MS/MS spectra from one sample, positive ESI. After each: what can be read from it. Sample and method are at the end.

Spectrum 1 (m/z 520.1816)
89.0385	12
121.0285	460	C7H5O2+
145.0287	217	C9H5O2+
163.0390	74	C9H7O3+
165.0545	100	C9H9O3+
177.0548	999	C10H9O3+
182.0812	382	C9H12NO3+
194.9010	12
195.0642	12
269.0227	15
292.8636	10
321.0956	60
339.1075	50	C16H19O8+
368.2036	11
Assignment: Ion C25H30NO11+, likely [M+H]+ of C25H29NO11; structure open. Estimated probability 0.98. Eluted at 158 s.

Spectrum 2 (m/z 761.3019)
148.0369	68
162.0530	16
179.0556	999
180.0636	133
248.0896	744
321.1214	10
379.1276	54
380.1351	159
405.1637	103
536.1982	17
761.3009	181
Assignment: Not annotated. Eluted at 163 s.

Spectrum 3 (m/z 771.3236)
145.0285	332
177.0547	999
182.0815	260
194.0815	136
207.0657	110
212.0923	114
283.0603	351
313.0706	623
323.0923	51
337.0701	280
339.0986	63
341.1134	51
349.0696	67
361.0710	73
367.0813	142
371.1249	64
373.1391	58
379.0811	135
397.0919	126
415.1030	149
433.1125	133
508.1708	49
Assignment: Unassigned. Eluted at 165 s.

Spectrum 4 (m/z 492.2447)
85.0287	241	C4H5O2+
87.0078	45	C3H3O3+
95.0492	50	C6H7O+
95.0853	37
97.0285	109	C5H5O2+
97.0649	107	C6H9O+
99.0442	53	C5H7O2+
105.0184	193	C3H5O4+
109.0649	142	C7H9O+
121.1015	188	C9H13+
127.0392	204	C6H7O3+
133.1012	513	C10H13+
145.0498	112	C6H9O4+
147.1169	194	C11H15+
151.1116	39
153.0915	167	C9H13O2+
163.1486	44	C12H19+
165.1277	95	C11H17O+
173.1328	376	C13H17+
191.1431	704	C13H19O+
209.1539	999	C13H21O2+
227.1646	979	C13H23O3+
Assignment: Ion C22H38NO11+, likely [M+NH4]+ of C22H34O11; structure open. Estimated probability 0.99. Eluted at 164 s.

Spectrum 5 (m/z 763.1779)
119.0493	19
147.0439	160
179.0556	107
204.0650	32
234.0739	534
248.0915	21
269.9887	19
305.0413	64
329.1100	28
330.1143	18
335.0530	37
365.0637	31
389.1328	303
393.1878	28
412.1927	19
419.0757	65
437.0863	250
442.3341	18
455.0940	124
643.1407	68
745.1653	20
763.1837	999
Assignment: Unassigned. Eluted at 161 s.

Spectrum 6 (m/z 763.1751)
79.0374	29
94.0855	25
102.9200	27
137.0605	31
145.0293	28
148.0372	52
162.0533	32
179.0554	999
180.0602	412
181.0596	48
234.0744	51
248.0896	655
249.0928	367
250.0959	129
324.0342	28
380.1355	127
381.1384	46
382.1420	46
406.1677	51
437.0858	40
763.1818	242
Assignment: No annotation. Eluted at 162 s.

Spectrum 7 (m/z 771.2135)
81.0338	20
89.0389	13
109.0286	12
117.0335	38
145.0285	225	C9H5O2+
177.0548	999	C10H9O3+
271.0602	29
283.0600	192	C16H11O5+
295.0605	24
309.0749	30
313.0704	327	C17H13O6+
321.0977	60	C16H17O7+
323.0911	26
337.0707	156	C19H13O6+
339.1075	24
349.0709	27
361.0716	30
367.0817	67	C20H15O7+
379.0815	69	C21H15O7+
397.0919	52	C21H17O8+
415.1025	86	C21H19O9+
433.1131	75	C21H21O10+
Assignment: Ion formula C37H39O18+; adduct and structure open. Estimated probability 1.00. Eluted at 160 s.

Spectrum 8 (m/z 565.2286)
81.0337	22
109.0284	17
121.0649	38
135.0441	39
136.0474	15
145.0282	47	C9H5O2+
146.0322	26
163.0391	999	C9H7O3+
164.0425	530
165.0444	225
181.0496	43	C9H9O4+
182.0533	20
223.1334	21
224.1357	16
307.0808	26
308.0843	35
309.0868	33
325.0916	20
326.0952	23
327.0956	28
Assignment: Ion C28H37O12+, likely [M+H]+ of C28H36O12; structure open. Estimated probability 0.93. Eluted at 160 s.

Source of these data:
Organism: Cucumis melo (melon)
Instrument: Q Exactive
Sample: material: leaves; treatment: co-inoculation Pseudomonas chlororaphis 1606 + Bacillus subtilis triple mutant; time: 5 days
Study: bacterized leaves
